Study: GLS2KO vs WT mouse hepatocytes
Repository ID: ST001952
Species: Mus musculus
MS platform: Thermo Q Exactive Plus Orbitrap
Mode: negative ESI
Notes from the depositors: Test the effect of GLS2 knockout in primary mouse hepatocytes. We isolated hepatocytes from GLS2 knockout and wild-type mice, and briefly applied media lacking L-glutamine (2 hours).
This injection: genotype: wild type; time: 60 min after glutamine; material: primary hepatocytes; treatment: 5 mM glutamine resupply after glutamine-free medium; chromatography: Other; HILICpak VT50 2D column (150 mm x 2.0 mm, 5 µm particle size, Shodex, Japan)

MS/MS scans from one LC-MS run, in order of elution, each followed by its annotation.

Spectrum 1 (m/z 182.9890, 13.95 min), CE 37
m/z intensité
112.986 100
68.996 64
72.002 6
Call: The ion is C3HF6O2-. Confidence 0.98.
Peak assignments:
- 68.996: CF3-
- 112.986: C2F3O2- loss of CHF3

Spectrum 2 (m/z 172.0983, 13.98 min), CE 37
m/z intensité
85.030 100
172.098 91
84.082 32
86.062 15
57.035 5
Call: C8H14NO3-; most likely C8H15NO3 as [M-H]-. No structure assigned. Confidence 0.99.
Candidates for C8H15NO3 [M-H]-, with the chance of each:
- 0.33 CC(C)(C(=O)O)N1CCOCC1
- 0.67 not listed
Peak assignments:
- 57.035: C3H5O-
- 84.082: C5H10N- loss of C3H4O3
- 85.030: C4H5O2- loss of C4H9NO
- 86.062: C4H8NO- loss of C4H6O2
- 172.098: precursor

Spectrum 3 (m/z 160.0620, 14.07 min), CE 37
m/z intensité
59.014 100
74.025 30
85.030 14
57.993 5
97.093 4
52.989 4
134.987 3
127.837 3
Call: The ion is C6H10NO4-. Confidence 1.00.
Peak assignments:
- 57.993: CNO2-
- 59.014: C2H3O2-
- 74.025: C2H4NO2- loss of C4H6O2
- 85.030: C4H5O2- loss of C2H5NO2

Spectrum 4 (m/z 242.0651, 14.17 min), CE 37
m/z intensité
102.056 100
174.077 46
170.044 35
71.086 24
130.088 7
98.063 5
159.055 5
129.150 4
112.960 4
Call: C8H13NNaO6-; most likely C7H13NO4 as [M-H+HCOONa]-. No structure assigned. Likely class: Carboxylic acids and derivatives. This ion alone may not settle the call. Confidence 0.92.
Peak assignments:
- 71.086: C5H11-
- 102.056: C4H8NO2-
- 130.088: C6H12NO2-
- 170.044: C5H9NNaO4- loss of C3H4O2
- 174.077: C7H12NO4- loss of CHNaO2

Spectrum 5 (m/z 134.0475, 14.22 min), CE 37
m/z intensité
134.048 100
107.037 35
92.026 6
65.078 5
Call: The ion is C5H4N5-. Confidence 1.00.
Peak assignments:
- 92.026: C4H2N3- loss of CH2N2
- 107.037: C4H3N4- loss of HCN
- 134.048: precursor

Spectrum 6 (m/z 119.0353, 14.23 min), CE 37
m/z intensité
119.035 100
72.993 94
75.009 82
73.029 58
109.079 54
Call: The ion is C4H7O4-. Confidence 1.00.
Peak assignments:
- 72.993: C2HO3- loss of C2H6O
- 73.029: C3H5O2- loss of CH2O2
- 75.009: C2H3O3- loss of C2H4O
- 119.035: precursor

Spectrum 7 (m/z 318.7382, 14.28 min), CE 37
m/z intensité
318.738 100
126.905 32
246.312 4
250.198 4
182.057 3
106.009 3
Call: No confident match or formula.

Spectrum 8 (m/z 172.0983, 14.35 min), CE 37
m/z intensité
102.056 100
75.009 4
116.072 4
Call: C8H14NO3-; most likely C8H15NO3 as [M-H]-. No structure assigned. Likely class: Carboxylic acids and derivatives. Confidence 0.98.
Peak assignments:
- 75.009: C2H3O3- loss of C6H11N
- 102.056: C4H8NO2- loss of C4H6O

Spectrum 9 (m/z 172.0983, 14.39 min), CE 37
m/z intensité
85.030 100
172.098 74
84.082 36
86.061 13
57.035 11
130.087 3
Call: C8H14NO3-; most likely C8H15NO3 as [M-H]-. No structure assigned. Confidence 0.99.
Candidates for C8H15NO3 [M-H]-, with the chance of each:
- 0.33 CC(C)(C(=O)O)N1CCOCC1
- 0.67 not listed
Peak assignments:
- 57.035: C3H5O-
- 84.082: C5H10N- loss of C3H4O3
- 85.030: C4H5O2- loss of C4H9NO
- 86.061: C4H8NO- loss of C4H6O2
- 172.098: precursor

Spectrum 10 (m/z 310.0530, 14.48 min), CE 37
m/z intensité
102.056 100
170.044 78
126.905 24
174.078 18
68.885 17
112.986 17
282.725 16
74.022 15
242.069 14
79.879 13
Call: No confident match or formula.

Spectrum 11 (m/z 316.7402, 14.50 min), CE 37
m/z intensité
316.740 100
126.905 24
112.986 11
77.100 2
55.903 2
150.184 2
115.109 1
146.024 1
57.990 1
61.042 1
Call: Unknown.

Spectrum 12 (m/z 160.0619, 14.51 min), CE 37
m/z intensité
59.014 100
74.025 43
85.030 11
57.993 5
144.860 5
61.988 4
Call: The ion is C6H10NO4-. Confidence 1.00.
Peak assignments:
- 57.993: CNO2-
- 59.014: C2H3O2-
- 74.025: C2H4NO2- loss of C4H6O2
- 85.030: C4H5O2- loss of C2H5NO2

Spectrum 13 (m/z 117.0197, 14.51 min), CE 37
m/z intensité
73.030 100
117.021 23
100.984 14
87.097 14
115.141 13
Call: C4H5O4-; most likely C4H6O4 as [M-H]-. No structure assigned. Confidence 0.95.
Candidates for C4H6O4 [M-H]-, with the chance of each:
- 0.36 Succinic acid, O=C(O)CCC(=O)O
- 0.06 CC(O)C(=O)C(=O)O
- 0.58 not listed
Peak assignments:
- 73.030: C3H5O2- loss of CO2
- 117.021: precursor

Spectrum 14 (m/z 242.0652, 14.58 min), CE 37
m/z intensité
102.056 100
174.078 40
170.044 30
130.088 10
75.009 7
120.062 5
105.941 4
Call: C8H13NNaO6-; most likely C7H13NO4 as [M-H+HCOONa]-. No structure assigned. Likely class: Carboxylic acids and derivatives. This ion alone may not settle the call. Confidence 0.92.
Peak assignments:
- 75.009: C2H3O3-
- 102.056: C4H8NO2-
- 130.088: C6H12NO2-
- 170.044: C5H9NNaO4- loss of C3H4O2
- 174.078: C7H12NO4- loss of CHNaO2

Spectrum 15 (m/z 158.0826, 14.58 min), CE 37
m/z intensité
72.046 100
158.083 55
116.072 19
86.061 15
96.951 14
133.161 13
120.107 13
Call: C7H12NO3-; most likely C7H13NO3 as [M-H]-. No structure assigned. Confidence 0.96.
Peak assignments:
- 72.046: C3H6NO- loss of C4H6O2
- 86.061: C4H8NO- loss of C3H4O2
- 116.072: C5H10NO2- loss of C2H2O
- 158.083: precursor

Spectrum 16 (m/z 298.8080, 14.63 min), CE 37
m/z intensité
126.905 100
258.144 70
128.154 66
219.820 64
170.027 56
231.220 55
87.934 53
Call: Unknown.

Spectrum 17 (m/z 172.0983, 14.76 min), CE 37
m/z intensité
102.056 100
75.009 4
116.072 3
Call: C8H14NO3-; most likely C8H15NO3 as [M-H]-. No structure assigned. Likely class: Carboxylic acids and derivatives. Confidence 0.98.
Peak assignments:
- 75.009: C2H3O3- loss of C6H11N
- 102.056: C4H8NO2- loss of C4H6O

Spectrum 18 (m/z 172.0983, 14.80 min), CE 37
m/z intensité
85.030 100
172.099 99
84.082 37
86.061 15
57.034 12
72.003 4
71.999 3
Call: C8H14NO3-; most likely C8H15NO3 as [M-H]-. No structure assigned. Confidence 0.99.
Candidates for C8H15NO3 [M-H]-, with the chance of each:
- 0.33 CC(C)(C(=O)O)N1CCOCC1
- 0.67 not listed
Peak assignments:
- 57.034: C3H5O-
- 84.082: C5H10N- loss of C3H4O3
- 85.030: C4H5O2- loss of C4H9NO
- 86.061: C4H8NO- loss of C4H6O2
- 172.099: precursor

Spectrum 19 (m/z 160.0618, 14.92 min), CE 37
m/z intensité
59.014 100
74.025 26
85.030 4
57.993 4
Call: The ion is C6H10NO4-. Confidence 1.00.
Peak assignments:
- 57.993: CNO2-
- 59.014: C2H3O2-
- 74.025: C2H4NO2- loss of C4H6O2
- 85.030: C4H5O2- loss of C2H5NO2

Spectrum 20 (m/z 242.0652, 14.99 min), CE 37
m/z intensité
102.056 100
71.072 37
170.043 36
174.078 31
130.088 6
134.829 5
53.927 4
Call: C8H13NNaO6-; most likely C7H13NO4 as [M-H+HCOONa]-. No structure assigned. Likely class: Carboxylic acids and derivatives. This ion alone may not settle the call. Confidence 0.92.
Peak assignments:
- 102.056: C4H8NO2-
- 130.088: C6H12NO2-
- 170.043: C5H9NNaO4- loss of C3H4O2
- 174.078: C7H12NO4- loss of CHNaO2

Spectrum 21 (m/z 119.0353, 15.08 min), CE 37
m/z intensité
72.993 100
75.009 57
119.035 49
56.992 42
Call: The ion is C4H7O4-. Confidence 1.00.
Peak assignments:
- 72.993: C2HO3- loss of C2H6O
- 75.009: C2H3O3- loss of C2H4O
- 119.035: precursor

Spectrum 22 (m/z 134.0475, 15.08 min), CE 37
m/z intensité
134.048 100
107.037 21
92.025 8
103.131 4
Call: The ion is C5H4N5-. Confidence 0.98.
Peak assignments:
- 92.025: C4H2N3- loss of CH2N2
- 107.037: C4H3N4- loss of HCN
- 134.048: precursor

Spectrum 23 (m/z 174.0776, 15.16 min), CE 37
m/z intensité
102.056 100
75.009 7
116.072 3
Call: C7H12NO4-; most likely C7H13NO4 as [M-H]-. No structure assigned. Likely class: Carboxylic acids and derivatives. Confidence 0.98.
Peak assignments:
- 75.009: C2H3O3- loss of C5H9NO
- 102.056: C4H8NO2- loss of C3H4O2

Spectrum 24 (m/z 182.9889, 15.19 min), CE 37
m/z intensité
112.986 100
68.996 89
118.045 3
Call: The ion is C3HF6O2-. Confidence 1.00.
Peak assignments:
- 68.996: CF3-
- 112.986: C2F3O2- loss of CHF3

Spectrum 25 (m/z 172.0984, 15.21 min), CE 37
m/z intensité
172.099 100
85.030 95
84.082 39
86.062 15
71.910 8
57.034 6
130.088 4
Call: C8H14NO3-; most likely C8H15NO3 as [M-H]-. No structure assigned. Confidence 0.99.
Candidates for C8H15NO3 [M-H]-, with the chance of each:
- 0.33 CC(C)(C(=O)O)N1CCOCC1
- 0.67 not listed
Peak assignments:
- 57.034: C3H5O-
- 84.082: C5H10N- loss of C3H4O3
- 85.030: C4H5O2- loss of C4H9NO
- 86.062: C4H8NO- loss of C4H6O2
- 172.099: precursor

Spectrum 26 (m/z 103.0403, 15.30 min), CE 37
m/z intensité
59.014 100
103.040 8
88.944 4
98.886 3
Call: The ion is C4H7O3-. Confidence 1.00.
Peak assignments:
- 59.014: C2H3O2- loss of C2H4O
- 103.040: precursor

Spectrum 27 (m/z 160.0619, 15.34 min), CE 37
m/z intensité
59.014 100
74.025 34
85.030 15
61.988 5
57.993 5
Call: The ion is C6H10NO4-. Confidence 1.00.
Peak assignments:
- 57.993: CNO2-
- 59.014: C2H3O2-
- 74.025: C2H4NO2- loss of C4H6O2
- 85.030: C4H5O2- loss of C2H5NO2

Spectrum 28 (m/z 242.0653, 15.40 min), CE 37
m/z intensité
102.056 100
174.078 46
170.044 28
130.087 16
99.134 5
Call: C8H13NNaO6-; most likely C7H13NO4 as [M-H+HCOONa]-. No structure assigned. This ion alone may not settle the call. Confidence 0.92.
Peak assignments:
- 102.056: C4H8NO2-
- 130.087: C6H12NO2-
- 170.044: C5H9NNaO4- loss of C3H4O2
- 174.078: C7H12NO4- loss of CHNaO2

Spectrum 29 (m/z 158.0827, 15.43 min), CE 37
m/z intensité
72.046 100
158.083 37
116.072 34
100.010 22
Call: C7H12NO3-; most likely C7H13NO3 as [M-H]-. No structure assigned. Confidence 0.90.
Peak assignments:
- 72.046: C3H6NO- loss of C4H6O2
- 116.072: C5H10NO2- loss of C2H2O
- 158.083: precursor

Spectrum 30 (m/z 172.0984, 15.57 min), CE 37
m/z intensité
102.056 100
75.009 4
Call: C8H14NO3-; most likely C8H15NO3 as [M-H]-. No structure assigned. Likely class: Carboxylic acids and derivatives. Confidence 0.98.
Peak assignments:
- 102.056: C4H8NO2- loss of C4H6O
